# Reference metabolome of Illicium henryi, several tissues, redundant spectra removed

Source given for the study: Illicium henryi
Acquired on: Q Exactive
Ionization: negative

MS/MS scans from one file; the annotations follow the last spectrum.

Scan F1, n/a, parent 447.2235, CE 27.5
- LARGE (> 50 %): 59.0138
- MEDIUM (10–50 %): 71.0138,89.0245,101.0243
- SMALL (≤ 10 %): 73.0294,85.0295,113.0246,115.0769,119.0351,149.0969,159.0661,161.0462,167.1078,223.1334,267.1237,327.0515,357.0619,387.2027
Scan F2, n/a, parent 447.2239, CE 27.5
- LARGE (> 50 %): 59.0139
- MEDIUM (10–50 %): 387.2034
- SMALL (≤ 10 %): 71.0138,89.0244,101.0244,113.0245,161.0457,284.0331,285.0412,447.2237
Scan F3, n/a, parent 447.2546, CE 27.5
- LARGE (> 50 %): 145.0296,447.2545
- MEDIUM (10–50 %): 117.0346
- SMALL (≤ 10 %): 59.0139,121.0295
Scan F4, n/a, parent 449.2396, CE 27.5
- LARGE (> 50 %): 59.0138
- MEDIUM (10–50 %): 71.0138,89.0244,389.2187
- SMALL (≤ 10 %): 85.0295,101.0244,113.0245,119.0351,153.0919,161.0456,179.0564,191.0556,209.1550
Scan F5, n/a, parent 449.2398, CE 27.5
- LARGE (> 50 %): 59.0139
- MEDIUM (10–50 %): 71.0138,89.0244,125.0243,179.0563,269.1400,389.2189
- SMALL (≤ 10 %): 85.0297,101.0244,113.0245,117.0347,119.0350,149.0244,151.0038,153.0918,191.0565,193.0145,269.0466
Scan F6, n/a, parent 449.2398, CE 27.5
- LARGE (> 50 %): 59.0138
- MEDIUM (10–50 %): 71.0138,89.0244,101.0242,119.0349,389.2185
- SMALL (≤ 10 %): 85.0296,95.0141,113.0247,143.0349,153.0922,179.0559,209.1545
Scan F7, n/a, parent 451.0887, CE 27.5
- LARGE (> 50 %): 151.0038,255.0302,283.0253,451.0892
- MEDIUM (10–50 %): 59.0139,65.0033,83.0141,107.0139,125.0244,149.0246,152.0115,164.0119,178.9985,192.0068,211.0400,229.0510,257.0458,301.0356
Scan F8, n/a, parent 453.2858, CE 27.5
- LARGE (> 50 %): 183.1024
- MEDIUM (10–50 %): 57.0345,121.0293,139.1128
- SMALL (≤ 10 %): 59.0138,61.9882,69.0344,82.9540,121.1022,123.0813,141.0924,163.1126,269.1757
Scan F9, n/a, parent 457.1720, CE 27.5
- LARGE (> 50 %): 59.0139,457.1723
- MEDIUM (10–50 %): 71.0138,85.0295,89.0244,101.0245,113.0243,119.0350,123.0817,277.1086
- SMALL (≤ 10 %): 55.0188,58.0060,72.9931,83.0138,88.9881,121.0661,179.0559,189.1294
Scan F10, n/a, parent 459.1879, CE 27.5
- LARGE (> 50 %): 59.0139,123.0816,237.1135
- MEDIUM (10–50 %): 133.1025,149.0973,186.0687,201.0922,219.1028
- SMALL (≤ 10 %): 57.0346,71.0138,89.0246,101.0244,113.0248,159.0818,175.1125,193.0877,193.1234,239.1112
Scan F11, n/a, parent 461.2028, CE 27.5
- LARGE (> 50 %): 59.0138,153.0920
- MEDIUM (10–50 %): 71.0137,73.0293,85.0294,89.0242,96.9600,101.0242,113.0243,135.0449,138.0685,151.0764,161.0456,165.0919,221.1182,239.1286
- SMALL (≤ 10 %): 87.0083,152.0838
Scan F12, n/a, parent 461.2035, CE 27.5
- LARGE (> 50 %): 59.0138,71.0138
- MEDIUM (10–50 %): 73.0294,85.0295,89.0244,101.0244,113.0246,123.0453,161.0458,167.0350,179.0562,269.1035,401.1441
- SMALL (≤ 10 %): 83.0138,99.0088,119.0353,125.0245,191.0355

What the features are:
F1 (447.2235): Ion formula C21H35O10-; adduct and structure open.
Assigned peaks: 59.0138 C2H3O2-; 71.0138 C3H3O2-; 73.0294 C3H5O2-; 85.0295 C4H5O2-; 89.0245 C3H5O3-; 101.0243 C4H5O3-; 113.0246 C5H5O3-; 119.0351 C4H7O4-; 149.0969 C10H13O-; 159.0661 C7H11O4-; 167.1078 C10H15O2-; 267.1237 C14H19O5-; 387.2027 C19H31O8- (C2H4O2 lost)
F2 (447.2239): Ion formula C21H35O10-; adduct and structure open. Class: Prenol lipids. Estimated probability 1.00.
Assigned peaks: 59.0139 C2H3O2-; 71.0138 C3H3O2-; 387.2034 C19H31O8- (C2H4O2 lost); 447.2237 precursor
F3 (447.2546): C29H35O4-; most likely C29H36O4 as [M-H]-. No structure assigned.
Assigned peaks: 117.0346 C8H5O-; 121.0295 C7H5O2-; 145.0296 C9H5O2-; 447.2545 precursor
F4 (449.2396): Ion formula C21H37O10-; adduct and structure open. Estimated probability 1.00.
Structure candidates for C19H34O8 [M+CH3COO]-, most likely first: 7-Megastigmene-3,6,9-triol 9-glucoside, CC(C=CC1(O)C(C)CC(O)CC1(C)C)OC1OC(CO)C(O)C(O)C1O: 0.09; Rehmaionoside B, CC(O)C=CC1(O)C(C)(C)CCCC1(C)OC1OC(CO)C(O)C(O)C1O: 0.04; something else: 0.87
Assigned peaks: 59.0138 C2H3O2-; 71.0138 C3H3O2-; 89.0244 C3H5O3-; 101.0244 C4H5O3-; 113.0245 C5H5O3-; 119.0351 C4H7O4-; 179.0564 C6H11O6-; 389.2187 C19H33O8- (C2H4O2 lost)
F5 (449.2398): Ion formula C21H37O10-; adduct and structure open.
Structure candidates for C19H34O8 [M+CH3COO]-, most likely first: 7-Megastigmene-3,6,9-triol 9-glucoside, CC(C=CC1(O)C(C)CC(O)CC1(C)C)OC1OC(CO)C(O)C(O)C1O: 0.09; Rehmaionoside B, CC(O)C=CC1(O)C(C)(C)CCCC1(C)OC1OC(CO)C(O)C(O)C1O: 0.04; something else: 0.87
Assigned peaks: 59.0139 C2H3O2-; 71.0138 C3H3O2-; 89.0244 C3H5O3-; 101.0244 C4H5O3-; 113.0245 C5H5O3-; 117.0347 C8H5O-; 119.0350 C4H7O4-; 125.0243 C6H5O3-; 179.0563 C6H11O6-; 193.0145 C9H5O5-; 269.1400 C14H21O5-; 389.2189 C19H33O8- (C2H4O2 lost)
F6 (449.2398): Ion formula C21H37O10-; adduct and structure open. Estimated probability 1.00.
Assigned peaks: 59.0138 C2H3O2-; 71.0138 C3H3O2-; 89.0244 C3H5O3-; 101.0242 C4H5O3-; 113.0247 C5H5O3-; 119.0349 C4H7O4-; 153.0922 C9H13O2-; 179.0559 C6H11O6-; 209.1545 C13H21O2-; 389.2185 C19H33O8- (C2H4O2 lost)
F7 (451.0887): C20H19O12-; most likely C20H20O12 as [M-H]-. No structure assigned.
Structure candidates for C20H20O12 [M-H]-, most likely first: O=C1c2c(O)cc(O)cc2OC(c2cc(O)c(O)c(O)c2)C1OC1OCC(O)C(O)C1O: 0.06; O=C1c2c(O)cc(O)cc2OC(c2ccc(O)c(O)c2)C1(O)OC1OCC(O)C(O)C1O (in silico): 0.05; something else: 0.89
Assigned peaks: 59.0139 C2H3O2-; 65.0033 C4HO-; 83.0141 C4H3O2-; 125.0244 C6H5O3-; 149.0246 C8H5O3-; 152.0115 C7H4O4-•; 211.0400 C13H7O3-; 229.0510 C13H9O4-; 257.0458 C14H9O5-; 301.0356 C15H9O7-; 451.0892 precursor
F8 (453.2858): Ion formula probably C25H41O7-.
Assigned peaks: 57.0345 C3H5O-; 59.0138 C2H3O2-; 121.0293 C7H5O2-; 121.1022 C9H13-; 139.1128 C9H15O-; 141.0924 C8H13O2-; 183.1024 C10H15O3-; 269.1757 C15H25O4-
F9 (457.1720): C21H29O11-; most likely C21H30O11 as [M-H]-. No structure assigned.
Assigned peaks: 55.0188 C3H3O-; 59.0139 C2H3O2-; 71.0138 C3H3O2-; 85.0295 C4H5O2-; 89.0244 C3H5O3-; 101.0245 C4H5O3-; 113.0243 C5H5O3-; 119.0350 C4H7O4-; 121.0661 C8H9O-; 123.0817 C8H11O-; 179.0559 C6H11O6-; 189.1294 C13H17O-; 277.1086 C15H17O5-; 457.1723 precursor
F10 (459.1879): Ion formula C21H31O11-; adduct and structure open. Estimated probability 0.95.
Assigned peaks: 57.0346 C3H5O-; 59.0139 C2H3O2-; 71.0138 C3H3O2-; 89.0246 C3H5O3-; 113.0248 C5H5O3-; 123.0816 C8H11O-; 133.1025 C10H13-; 149.0973 C10H13O-; 159.0818 C11H11O-; 175.1125 C12H15O-; 186.0687 C12H10O2-•; 193.0877 C11H13O3-; 193.1234 C12H17O2-; 201.0922 C13H13O2-; 219.1028 C13H15O3-; 237.1135 C13H17O4-
F11 (461.2028): C21H33O11-; most likely C19H30O9 as [M+CH3COO]-. No structure assigned.
Assigned peaks: 59.0138 C2H3O2-; 71.0137 C3H3O2-; 73.0293 C3H5O2-; 85.0294 C4H5O2-; 87.0083 C3H3O3-; 89.0242 C3H5O3-; 101.0242 C4H5O3-; 113.0243 C5H5O3-; 135.0449 C8H7O2-; 138.0685 C8H10O2-•; 151.0764 C9H11O2-; 153.0920 C9H13O2-; 161.0456 C6H9O5-; 165.0919 C10H13O2-; 221.1182 C13H17O3-; 239.1286 C13H19O4-
F12 (461.2035): Ion formula C21H33O11-; adduct and structure open.
Assigned peaks: 59.0138 C2H3O2-; 71.0138 C3H3O2-; 73.0294 C3H5O2-; 83.0138 C4H3O2-; 85.0295 C4H5O2-; 89.0244 C3H5O3-; 99.0088 C4H3O3-; 101.0244 C4H5O3-; 113.0246 C5H5O3-; 119.0353 C4H7O4-; 123.0453 C7H7O2-; 125.0245 C6H5O3-; 161.0458 C6H9O5-; 167.0350 C8H7O4-; 179.0562 C6H11O6-; 191.0355 C10H7O4-; 269.1035 C13H17O6-
